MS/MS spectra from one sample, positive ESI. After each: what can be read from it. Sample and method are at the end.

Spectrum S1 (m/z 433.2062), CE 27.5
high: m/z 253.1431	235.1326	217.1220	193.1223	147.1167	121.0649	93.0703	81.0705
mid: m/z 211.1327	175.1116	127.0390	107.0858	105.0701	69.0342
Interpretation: C20H33O10+; most likely C20H32O10 as [M+H]+. No structure assigned. (p = 0.87).
Peaks: 69.0342 = C4H5O+; 81.0705 = C6H9+; 93.0703 = C7H9+; 105.0701 = C8H9+; 107.0858 = C8H11+; 121.0649 = C8H9O+; 127.0390 = C6H7O3+; 147.1167 = C11H15+; 175.1116 = C12H15O+; 193.1223 = C12H17O2+; 211.1327 = C12H19O3+; 217.1220 = C14H17O2+; 235.1326 = C14H19O3+; 253.1431 = C14H21O4+

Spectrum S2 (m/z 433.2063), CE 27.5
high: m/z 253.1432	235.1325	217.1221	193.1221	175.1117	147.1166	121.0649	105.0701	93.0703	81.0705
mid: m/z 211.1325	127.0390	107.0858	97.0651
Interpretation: C20H33O10+; most likely C20H32O10 as [M+H]+. No structure assigned. (p = 0.76).
Peaks: 81.0705 = C6H9+; 93.0703 = C7H9+; 97.0651 = C6H9O+; 105.0701 = C8H9+; 107.0858 = C8H11+; 121.0649 = C8H9O+; 127.0390 = C6H7O3+; 147.1166 = C11H15+; 175.1117 = C12H15O+; 193.1221 = C12H17O2+; 211.1325 = C12H19O3+; 217.1221 = C14H17O2+; 235.1325 = C14H19O3+; 253.1432 = C14H21O4+

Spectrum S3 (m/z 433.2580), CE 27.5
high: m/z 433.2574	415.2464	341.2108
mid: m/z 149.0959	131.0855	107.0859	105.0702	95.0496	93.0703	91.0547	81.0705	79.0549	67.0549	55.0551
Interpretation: Composition C25H37O6+; not identified further. (p = 1.00).
Peaks: 55.0551 = C4H7+; 67.0549 = C5H7+; 79.0549 = C6H7+; 81.0705 = C6H9+; 91.0547 = C7H7+; 93.0703 = C7H9+; 95.0496 = C6H7O+; 105.0702 = C8H9+; 107.0859 = C8H11+; 131.0855 = C10H11+; 149.0959 = C10H13O+; 341.2108 = C22H29O3+ loss of C3H8O3; 433.2574 = C25H37O6+ precursor

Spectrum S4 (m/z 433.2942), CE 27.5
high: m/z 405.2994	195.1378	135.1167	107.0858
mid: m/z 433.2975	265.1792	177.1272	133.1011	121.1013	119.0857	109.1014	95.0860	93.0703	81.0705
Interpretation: Composition C26H41O5+; not identified further. (p = 0.95).
Peaks: 81.0705 = C6H9+; 93.0703 = C7H9+; 95.0860 = C7H11+; 107.0858 = C8H11+; 109.1014 = C8H13+; 119.0857 = C9H11+; 121.1013 = C9H13+; 133.1011 = C10H13+; 135.1167 = C10H15+; 177.1272 = C12H17O+; 195.1378 = C12H19O2+; 265.1792 = C16H25O3+; 405.2994 = C25H41O4+ loss of CO; 433.2975 = C26H41O5+ precursor

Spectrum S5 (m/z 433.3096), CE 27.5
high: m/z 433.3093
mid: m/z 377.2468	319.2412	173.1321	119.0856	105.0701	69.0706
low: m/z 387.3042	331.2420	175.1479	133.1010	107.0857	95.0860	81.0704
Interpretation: Composition C30H41O2+; not identified further. Likely class: Prenol lipids. (p = 0.96).
Peaks: 69.0706 = C5H9+; 81.0704 = C6H9+; 95.0860 = C7H11+; 105.0701 = C8H9+; 107.0857 = C8H11+; 119.0856 = C9H11+; 133.1010 = C10H13+; 173.1321 = C13H17+; 175.1479 = C13H19+; 319.2412 = C24H31+; 331.2420 = C25H31+; 377.2468 = C26H33O2+ loss of C4H8; 387.3042 = C29H39+ loss of CH2O2; 433.3093 = C30H41O2+ precursor

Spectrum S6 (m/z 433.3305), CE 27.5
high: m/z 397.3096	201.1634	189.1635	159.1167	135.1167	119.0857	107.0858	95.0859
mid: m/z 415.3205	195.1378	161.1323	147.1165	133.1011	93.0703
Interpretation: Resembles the [M+H-H2O]+ spectrum of Deoxycholic acid (CC(CCC(=O)O)C1CCC2C3CCC4CC(O)CCC4(C)C3CC(O)C12C, m/z 375.2894); the precursor differs by +C3H6O. (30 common, 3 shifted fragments) That gives C27H45O4+. The link is tentative.
Peaks: 93.0703 = C7H9+; 95.0859 = C7H11+; 107.0858 = C8H11+; 119.0857 = C9H11+; 133.1011 = C10H13+; 135.1167 = C10H15+; 147.1165 = C11H15+; 159.1167 = C12H15+; 161.1323 = C12H17+; 189.1635 = C14H21+; 201.1634 = C15H21+; 397.3096 = C27H41O2+ loss of 2 H2O; 415.3205 = C27H43O3+ loss of H2O

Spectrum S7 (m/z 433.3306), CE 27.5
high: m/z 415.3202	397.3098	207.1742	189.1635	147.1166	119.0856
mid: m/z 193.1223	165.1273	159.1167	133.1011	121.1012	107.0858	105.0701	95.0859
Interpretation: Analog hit: Deoxycholic acid | CC(CCC(=O)O)C1CCC2C3CCC4CC(O)CCC4(C)C3CC(O)C12C | [M+H-H2O]+ | delta +58.0419 | +C3H6O. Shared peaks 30, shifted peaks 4. Ion formula C27H45O4+. Treat the relationship as a lead only.
Peaks: 95.0859 = C7H11+; 105.0701 = C8H9+; 107.0858 = C8H11+; 119.0856 = C9H11+; 121.1012 = C9H13+; 133.1011 = C10H13+; 147.1166 = C11H15+; 159.1167 = C12H15+; 165.1273 = C11H17O+; 189.1635 = C14H21+; 193.1223 = C12H17O2+; 207.1742 = C14H23O+; 397.3098 = C27H41O2+ loss of 2 H2O; 415.3202 = C27H43O3+ loss of H2O

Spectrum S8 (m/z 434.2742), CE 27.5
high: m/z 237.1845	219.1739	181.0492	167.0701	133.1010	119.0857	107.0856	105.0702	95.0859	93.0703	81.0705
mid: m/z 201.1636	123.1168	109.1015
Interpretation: C21H40NO8+; most likely C21H36O8 as [M+NH4]+. No structure assigned. (p = 0.96).
Peaks: 81.0705 = C6H9+; 93.0703 = C7H9+; 95.0859 = C7H11+; 105.0702 = C8H9+; 107.0856 = C8H11+; 109.1015 = C8H13+; 119.0857 = C9H11+; 123.1168 = C9H15+; 133.1010 = C10H13+; 167.0701 = C9H11O3+; 181.0492 = C9H9O4+; 201.1636 = C15H21+; 219.1739 = C15H23O+; 237.1845 = C15H25O2+

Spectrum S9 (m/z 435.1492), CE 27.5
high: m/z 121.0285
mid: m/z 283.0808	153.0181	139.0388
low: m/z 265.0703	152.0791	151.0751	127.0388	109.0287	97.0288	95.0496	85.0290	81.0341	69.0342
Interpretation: C18H27O12+; most likely C18H26O12 as [M+H]+. No structure assigned. (p = 0.96).
Possible structures for C18H26O12 [M+H]+ (probability): O=C(OCC1OC(OCC(O)C(O)C(O)CO)C(O)C(O)C1O)c1ccc(O)cc1: 12%; not listed: 88%
Peaks: 69.0342 = C4H5O+; 81.0341 = C5H5O+; 85.0290 = C4H5O2+; 95.0496 = C6H7O+; 121.0285 = C7H5O2+; 139.0388 = C7H7O3+; 153.0181 = C7H5O4+; 283.0808 = C13H15O7+

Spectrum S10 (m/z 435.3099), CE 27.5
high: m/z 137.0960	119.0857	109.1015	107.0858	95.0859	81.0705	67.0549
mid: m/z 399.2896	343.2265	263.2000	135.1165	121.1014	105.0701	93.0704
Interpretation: Not annotated.

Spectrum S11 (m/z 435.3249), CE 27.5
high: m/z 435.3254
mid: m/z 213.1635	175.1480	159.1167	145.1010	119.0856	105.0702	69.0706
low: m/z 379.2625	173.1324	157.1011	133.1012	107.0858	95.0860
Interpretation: Composition C30H43O2+; not identified further. Likely class: Prenol lipids. (p = 1.00).
Peaks: 69.0706 = C5H9+; 95.0860 = C7H11+; 105.0702 = C8H9+; 107.0858 = C8H11+; 119.0856 = C9H11+; 133.1012 = C10H13+; 145.1010 = C11H13+; 157.1011 = C12H13+; 159.1167 = C12H15+; 173.1324 = C13H17+; 175.1480 = C13H19+; 213.1635 = C16H21+; 379.2625 = C26H35O2+ loss of C4H8; 435.3254 = C30H43O2+ precursor

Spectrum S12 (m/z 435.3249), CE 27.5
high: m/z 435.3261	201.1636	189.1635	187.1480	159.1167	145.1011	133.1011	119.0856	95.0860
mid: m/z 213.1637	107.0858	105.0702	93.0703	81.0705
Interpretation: Composition C30H43O2+; not identified further. (p = 1.00).
Peaks: 81.0705 = C6H9+; 93.0703 = C7H9+; 95.0860 = C7H11+; 105.0702 = C8H9+; 107.0858 = C8H11+; 119.0856 = C9H11+; 133.1011 = C10H13+; 145.1011 = C11H13+; 159.1167 = C12H15+; 187.1480 = C14H19+; 189.1635 = C14H21+; 201.1636 = C15H21+; 213.1637 = C16H21+; 435.3261 = C30H43O2+ precursor

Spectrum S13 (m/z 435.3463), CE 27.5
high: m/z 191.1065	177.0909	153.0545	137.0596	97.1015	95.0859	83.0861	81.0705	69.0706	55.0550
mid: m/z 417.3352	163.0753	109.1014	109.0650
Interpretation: Composition C27H47O4+; not identified further. Likely class: Prenol lipids. (p = 1.00).
Peaks: 55.0550 = C4H7+; 69.0706 = C5H9+; 81.0705 = C6H9+; 83.0861 = C6H11+; 95.0859 = C7H11+; 97.1015 = C7H13+; 109.0650 = C7H9O+; 109.1014 = C8H13+; 137.0596 = C8H9O2+; 153.0545 = C8H9O3+; 163.0753 = C10H11O2+; 177.0909 = C11H13O2+; 191.1065 = C12H15O2+

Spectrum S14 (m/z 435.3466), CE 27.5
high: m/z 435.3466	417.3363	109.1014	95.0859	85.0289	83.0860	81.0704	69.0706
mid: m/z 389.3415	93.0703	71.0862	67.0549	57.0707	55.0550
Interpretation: Composition C27H47O4+; not identified further. (p = 0.99).
Peaks: 55.0550 = C4H7+; 57.0707 = C4H9+; 67.0549 = C5H7+; 69.0706 = C5H9+; 71.0862 = C5H11+; 81.0704 = C6H9+; 83.0860 = C6H11+; 85.0289 = C4H5O2+; 93.0703 = C7H9+; 95.0859 = C7H11+; 109.1014 = C8H13+; 389.3415 = C26H45O2+ loss of CH2O2; 417.3363 = C27H45O3+ loss of H2O; 435.3466 = C27H47O4+ precursor

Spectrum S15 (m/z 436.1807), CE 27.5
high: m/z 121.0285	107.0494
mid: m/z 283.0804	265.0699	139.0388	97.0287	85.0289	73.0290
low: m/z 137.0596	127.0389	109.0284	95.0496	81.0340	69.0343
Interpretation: C18H30NO11+; most likely C18H26O11 as [M+NH4]+. No structure assigned. (p = 0.99).
Peaks: 69.0343 = C4H5O+; 73.0290 = C3H5O2+; 81.0340 = C5H5O+; 85.0289 = C4H5O2+; 95.0496 = C6H7O+; 97.0287 = C5H5O2+; 107.0494 = C7H7O+; 109.0284 = C6H5O2+; 121.0285 = C7H5O2+; 127.0389 = C6H7O3+; 137.0596 = C8H9O2+; 139.0388 = C7H7O3+

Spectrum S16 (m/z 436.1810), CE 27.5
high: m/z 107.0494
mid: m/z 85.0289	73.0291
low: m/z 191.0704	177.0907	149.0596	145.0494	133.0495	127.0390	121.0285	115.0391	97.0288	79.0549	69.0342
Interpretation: C18H30NO11+; most likely C18H26O11 as [M+NH4]+. No structure assigned. (p = 0.95).
Possible structures for C18H26O11 [M+NH4]+ (probability): OCc1ccccc1OC1OC(COC2OCC(O)(CO)C2O)C(O)C(O)C1O: 7%; OCc1ccc(OC2OC(COC3OCC(O)(CO)C3O)C(O)C(O)C2O)cc1: 7%; OCC1(O)COC(OCC2OC(OCc3ccc(O)cc3)C(O)C(O)C2O)C1O: 6%; OCC1OC(OCc2ccc(O)cc2)C(O)C(O)C1(O)C1OCC(O)(CO)C1O: 4%; not listed: 76%
Peaks: 69.0342 = C4H5O+; 73.0291 = C3H5O2+; 85.0289 = C4H5O2+; 97.0288 = C5H5O2+; 107.0494 = C7H7O+; 115.0391 = C5H7O3+; 133.0495 = C5H9O4+

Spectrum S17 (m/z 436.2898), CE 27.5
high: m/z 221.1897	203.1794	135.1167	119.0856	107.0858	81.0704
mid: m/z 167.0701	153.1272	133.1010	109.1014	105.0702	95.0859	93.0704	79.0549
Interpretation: C21H42NO8+; most likely C21H38O8 as [M+NH4]+. No structure assigned. (p = 0.97).
Peaks: 79.0549 = C6H7+; 81.0704 = C6H9+; 93.0704 = C7H9+; 95.0859 = C7H11+; 105.0702 = C8H9+; 107.0858 = C8H11+; 109.1014 = C8H13+; 119.0856 = C9H11+; 133.1010 = C10H13+; 135.1167 = C10H15+; 153.1272 = C10H17O+; 167.0701 = C9H11O3+; 203.1794 = C15H23+; 221.1897 = C15H25O+

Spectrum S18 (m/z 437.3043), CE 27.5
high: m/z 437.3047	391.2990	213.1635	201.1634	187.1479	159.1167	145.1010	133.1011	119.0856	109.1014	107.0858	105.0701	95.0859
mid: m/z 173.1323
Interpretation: Level 3: related to the [M+H-H2O]+ ion of enoxolone, CC1(C(=O)O)CCC2(C)CCC3(C)C(=CC(=O)C4C5(C)CCC(O)C(C)(C)C5CCC43C)C2C1, with -CH4 (-16.0313 Da). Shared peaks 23, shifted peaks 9. That gives C29H41O3+. The formula is firmer than the structure.
Peaks: 95.0859 = C7H11+; 105.0701 = C8H9+; 107.0858 = C8H11+; 109.1014 = C8H13+; 119.0856 = C9H11+; 133.1011 = C10H13+; 145.1010 = C11H13+; 159.1167 = C12H15+; 173.1323 = C13H17+; 187.1479 = C14H19+; 201.1634 = C15H21+; 391.2990 = C28H39O+ loss of CH2O2; 437.3047 = C29H41O3+ precursor

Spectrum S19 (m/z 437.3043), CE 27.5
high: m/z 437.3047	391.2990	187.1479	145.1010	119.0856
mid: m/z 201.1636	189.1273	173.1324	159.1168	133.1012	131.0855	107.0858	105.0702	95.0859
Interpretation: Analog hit: enoxolone | CC1(C(=O)O)CCC2(C)CCC3(C)C(=CC(=O)C4C5(C)CCC(O)C(C)(C)C5CCC43C)C2C1 | [M+H-H2O]+ | delta -16.0313 | -CH4. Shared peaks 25, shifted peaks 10. That gives C29H41O3+. The formula is firmer than the structure.
Peaks: 95.0859 = C7H11+; 105.0702 = C8H9+; 107.0858 = C8H11+; 119.0856 = C9H11+; 131.0855 = C10H11+; 133.1012 = C10H13+; 145.1010 = C11H13+; 159.1168 = C12H15+; 173.1324 = C13H17+; 187.1479 = C14H19+; 201.1636 = C15H21+; 391.2990 = C28H39O+ loss of CH2O2; 437.3047 = C29H41O3+ precursor

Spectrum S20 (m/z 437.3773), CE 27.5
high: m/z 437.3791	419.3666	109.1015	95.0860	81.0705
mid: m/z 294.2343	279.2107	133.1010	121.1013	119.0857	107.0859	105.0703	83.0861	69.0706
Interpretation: Best ion formula, uncertain: C31H49O+. Likely class: Steroids and steroid derivatives. (p = 0.89).
Peaks: 69.0706 = C5H9+; 81.0705 = C6H9+; 83.0861 = C6H11+; 95.0860 = C7H11+; 105.0703 = C8H9+; 107.0859 = C8H11+; 109.1015 = C8H13+; 119.0857 = C9H11+; 121.1013 = C9H13+; 133.1010 = C10H13+; 279.2107 = C21H27+; 294.2343 = C22H30+•; 419.3666 = C31H47+ loss of H2O; 437.3791 = C31H49O+ precursor

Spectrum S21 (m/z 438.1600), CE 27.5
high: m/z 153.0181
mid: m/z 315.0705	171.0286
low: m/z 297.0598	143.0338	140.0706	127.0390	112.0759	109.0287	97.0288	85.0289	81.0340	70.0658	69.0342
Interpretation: C17H28NO12+; most likely C17H24O12 as [M+NH4]+. No structure assigned. Likely class: Benzene and substituted derivatives. (p = 1.00).
Peaks: 81.0340 = C5H5O+; 85.0289 = C4H5O2+; 97.0288 = C5H5O2+; 109.0287 = C6H5O2+; 127.0390 = C6H7O3+; 143.0338 = C6H7O4+; 153.0181 = C7H5O4+; 171.0286 = C7H7O5+

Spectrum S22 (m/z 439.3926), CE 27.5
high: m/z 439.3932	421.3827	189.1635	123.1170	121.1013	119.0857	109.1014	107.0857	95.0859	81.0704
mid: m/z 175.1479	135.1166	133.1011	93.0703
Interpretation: Best ion formula, uncertain: C31H51O+. (p = 0.82).
Peaks: 81.0704 = C6H9+; 93.0703 = C7H9+; 95.0859 = C7H11+; 107.0857 = C8H11+; 109.1014 = C8H13+; 119.0857 = C9H11+; 121.1013 = C9H13+; 123.1170 = C9H15+; 133.1011 = C10H13+; 135.1166 = C10H15+; 175.1479 = C13H19+; 189.1635 = C14H21+; 421.3827 = C31H49+ loss of H2O; 439.3932 = C31H51O+ precursor

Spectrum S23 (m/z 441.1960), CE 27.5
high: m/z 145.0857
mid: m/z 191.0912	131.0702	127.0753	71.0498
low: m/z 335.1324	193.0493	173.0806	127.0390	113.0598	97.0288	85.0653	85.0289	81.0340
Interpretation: C18H33O12+; most likely C18H32O12 as [M+H]+. No structure assigned. (p = 0.95).
Peaks: 71.0498 = C4H7O+; 85.0653 = C5H9O+; 113.0598 = C6H9O2+; 127.0390 = C6H7O3+; 127.0753 = C7H11O2+; 131.0702 = C6H11O3+; 145.0857 = C7H13O3+; 191.0912 = C8H15O5+; 193.0493 = C10H9O4+

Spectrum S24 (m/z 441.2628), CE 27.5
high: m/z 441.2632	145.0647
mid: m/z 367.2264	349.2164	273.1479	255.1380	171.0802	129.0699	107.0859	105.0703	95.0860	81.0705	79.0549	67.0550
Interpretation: Composition C27H37O5+; not identified further. (p = 0.93).
Peaks: 67.0550 = C5H7+; 79.0549 = C6H7+; 81.0705 = C6H9+; 95.0860 = C7H11+; 105.0703 = C8H9+; 107.0859 = C8H11+; 129.0699 = C10H9+; 145.0647 = C10H9O+; 171.0802 = C12H11O+; 255.1380 = C17H19O2+; 273.1479 = C17H21O3+; 349.2164 = C24H29O2+ loss of C3H8O3; 367.2264 = C24H31O3+ loss of C3H6O2; 441.2632 = C27H37O5+ precursor

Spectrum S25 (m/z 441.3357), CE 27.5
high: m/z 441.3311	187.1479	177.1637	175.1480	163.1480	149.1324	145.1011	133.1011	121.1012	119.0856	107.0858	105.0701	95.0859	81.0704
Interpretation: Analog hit: Asiatic Acid | CC1CCC2(C(=O)O)CCC3(C)C(=CCC4C5(C)CC(O)C(O)C(C)(CO)C5CCC43C)C2C1C | [M+H-H2O]+ | delta -30.0106 | -CH2O. (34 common, 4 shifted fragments) That gives C29H45O3+. The link is tentative.
Peaks: 81.0704 = C6H9+; 95.0859 = C7H11+; 105.0701 = C8H9+; 107.0858 = C8H11+; 119.0856 = C9H11+; 121.1012 = C9H13+; 133.1011 = C10H13+; 145.1011 = C11H13+; 149.1324 = C11H17+; 163.1480 = C12H19+; 175.1480 = C13H19+; 177.1637 = C13H21+; 187.1479 = C14H19+

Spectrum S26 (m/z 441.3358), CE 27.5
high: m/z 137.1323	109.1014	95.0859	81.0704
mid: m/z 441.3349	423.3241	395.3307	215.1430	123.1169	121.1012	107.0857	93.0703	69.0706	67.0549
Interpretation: Composition C29H45O3+; not identified further. (p = 1.00).
Peaks: 67.0549 = C5H7+; 69.0706 = C5H9+; 81.0704 = C6H9+; 93.0703 = C7H9+; 95.0859 = C7H11+; 107.0857 = C8H11+; 109.1014 = C8H13+; 121.1012 = C9H13+; 123.1169 = C9H15+; 137.1323 = C10H17+; 215.1430 = C15H19O+; 395.3307 = C28H43O+ loss of CH2O2; 441.3349 = C29H45O3+ precursor

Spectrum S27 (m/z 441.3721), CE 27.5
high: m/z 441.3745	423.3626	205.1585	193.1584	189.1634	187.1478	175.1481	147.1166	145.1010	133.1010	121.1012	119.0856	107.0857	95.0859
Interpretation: Putatively Protopanaxatriol (C30H52O4, [M+H-2H2O]+): CC(C)=CCCC(C)(O)C1CCC2(C)C1C(O)CC1C3(C)CCC(O)C(C)(C)C3C(O)CC12C. Class: Prenol lipids.
Peaks: 95.0859 = C7H11+; 107.0857 = C8H11+; 119.0856 = C9H11+; 121.1012 = C9H13+; 133.1010 = C10H13+; 145.1010 = C11H13+; 147.1166 = C11H15+; 175.1481 = C13H19+; 187.1478 = C14H19+; 189.1634 = C14H21+; 205.1585 = C14H21O+; 423.3626 = C30H47O+ loss of H2O; 441.3745 = C30H49O2+ precursor

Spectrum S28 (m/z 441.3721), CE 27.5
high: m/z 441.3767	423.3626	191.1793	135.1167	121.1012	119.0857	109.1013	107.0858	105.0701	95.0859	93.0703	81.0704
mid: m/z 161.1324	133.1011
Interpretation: Level 2: Protopanaxatriol | C30H52O4 | [M+H-2H2O]+ | CC(C)=CCCC(C)(O)C1CCC2(C)C1C(O)CC1C3(C)CCC(O)C(C)(C)C3C(O)CC12C Stereochemistry is not determined. (Prenol lipids).
Peaks: 81.0704 = C6H9+; 93.0703 = C7H9+; 95.0859 = C7H11+; 105.0701 = C8H9+; 107.0858 = C8H11+; 109.1013 = C8H13+; 119.0857 = C9H11+; 121.1012 = C9H13+; 133.1011 = C10H13+; 135.1167 = C10H15+; 161.1324 = C12H17+; 191.1793 = C14H23+; 423.3626 = C30H47O+ loss of H2O; 441.3767 = C30H49O2+ precursor

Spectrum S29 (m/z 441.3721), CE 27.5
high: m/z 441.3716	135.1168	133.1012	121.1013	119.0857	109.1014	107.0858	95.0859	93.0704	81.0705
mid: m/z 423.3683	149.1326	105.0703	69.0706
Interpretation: Composition C30H49O2+; not identified further. Likely class: Prenol lipids. (p = 1.00).
Possible structures for C30H48O2 [M+H]+ (probability): allobetulone, CC1(C)CCC23CCC4(C)C(CCC5C6(C)CCC(=O)C(C)(C)C6CCC54C)C2C1OC3: 8%; Betulinaldehyde, C=C(C)C1CCC2(C=O)CCC3(C)C(CCC4C5(C)CCC(O)C(C)(C)C5CCC43C)C12: 4%; CC1(C)CCC23CCC4(C)C(CCC5C6(C)C(=O)CCC(C)(C)C6CCC54C)C2C1OC3: 4%; C=C(C=O)C1CCC2(C)CCC3(C)C(CCC4C5(C)CCC(O)C(C)(C)C5CCC43C)C12: 3%; not listed: 81%
Peaks: 69.0706 = C5H9+; 81.0705 = C6H9+; 93.0704 = C7H9+; 95.0859 = C7H11+; 105.0703 = C8H9+; 107.0858 = C8H11+; 109.1014 = C8H13+; 119.0857 = C9H11+; 121.1013 = C9H13+; 133.1012 = C10H13+; 135.1168 = C10H15+; 149.1326 = C11H17+; 441.3716 = C30H49O2+ precursor

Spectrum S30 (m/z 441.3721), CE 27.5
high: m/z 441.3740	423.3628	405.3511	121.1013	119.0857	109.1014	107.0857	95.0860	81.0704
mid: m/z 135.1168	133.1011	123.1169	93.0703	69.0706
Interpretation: C30H49O2+; most likely C30H48O2 as [M+H]+. No structure assigned. Likely class: Prenol lipids. (p = 0.78).
Possible structures (probability): Soyaspongenol C, CC1(C)C=CC2(C)CCC3(C)C(=CCC4C5(C)CCC(O)C(C)(CO)C5CCC43C)C2C1 as [M+H]+: 28%; soyasapogenol B, CC1(C)CC(O)C2(C)CCC3(C)C(=CCC4C5(C)CCC(O)C(C)(CO)C5CCC43C)C2C1 as [M+H-H2O]+: 8%; CC1C(=O)CCC2C1(C)CCC1C2(C)CCC2(C)C3CC(C)(CO)CCC3(CO)CCC12C as [M+H-H2O]+: 3%; not listed: 61%
Peaks: 69.0706 = C5H9+; 81.0704 = C6H9+; 93.0703 = C7H9+; 95.0860 = C7H11+; 107.0857 = C8H11+; 109.1014 = C8H13+; 119.0857 = C9H11+; 121.1013 = C9H13+; 123.1169 = C9H15+; 133.1011 = C10H13+; 135.1168 = C10H15+; 405.3511 = C30H45+ loss of 2 H2O; 423.3628 = C30H47O+ loss of H2O; 441.3740 = C30H49O2+ precursor

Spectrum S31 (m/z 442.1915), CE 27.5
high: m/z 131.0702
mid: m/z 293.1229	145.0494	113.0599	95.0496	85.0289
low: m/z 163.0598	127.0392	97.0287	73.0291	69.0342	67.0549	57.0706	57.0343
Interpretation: C17H32NO12+; most likely C17H28O12 as [M+NH4]+. No structure assigned. (p = 0.97).
Peaks: 57.0343 = C3H5O+; 57.0706 = C4H9+; 67.0549 = C5H7+; 69.0342 = C4H5O+; 85.0289 = C4H5O2+; 95.0496 = C6H7O+; 97.0287 = C5H5O2+; 113.0599 = C6H9O2+; 127.0392 = C6H7O3+; 131.0702 = C6H11O3+; 145.0494 = C6H9O4+; 163.0598 = C6H11O5+; 293.1229 = C12H21O8+

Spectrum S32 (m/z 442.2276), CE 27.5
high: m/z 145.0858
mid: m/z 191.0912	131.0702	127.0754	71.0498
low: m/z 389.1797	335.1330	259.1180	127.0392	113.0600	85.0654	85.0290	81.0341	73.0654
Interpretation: C18H36NO11+; most likely C18H32O11 as [M+NH4]+. No structure assigned. (p = 0.99).
Peaks: 71.0498 = C4H7O+; 73.0654 = C4H9O+; 85.0290 = C4H5O2+; 85.0654 = C5H9O+; 113.0600 = C6H9O2+; 127.0392 = C6H7O3+; 127.0754 = C7H11O2+; 131.0702 = C6H11O3+; 145.0858 = C7H13O3+; 191.0912 = C8H15O5+; 389.1797 = C18H29O9+ loss of 2 H2O + NH3

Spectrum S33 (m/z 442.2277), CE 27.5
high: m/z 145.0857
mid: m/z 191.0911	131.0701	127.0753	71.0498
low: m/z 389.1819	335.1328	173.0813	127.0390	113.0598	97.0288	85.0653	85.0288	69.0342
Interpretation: C18H36NO11+; most likely C18H32O11 as [M+NH4]+. No structure assigned. (p = 0.99).
Peaks: 71.0498 = C4H7O+; 85.0653 = C5H9O+; 113.0598 = C6H9O2+; 127.0390 = C6H7O3+; 127.0753 = C7H11O2+; 131.0701 = C6H11O3+; 145.0857 = C7H13O3+; 191.0911 = C8H15O5+; 389.1819 = C18H29O9+ loss of 2 H2O + NH3

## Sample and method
Source given for the study: Quercus aliena var. acutiserrata
Mass spectrometer: Q Exactive
Dataset: Reference metabolome of Quercus aliena var. acutiserrata, several tissues, redundant spectra removed
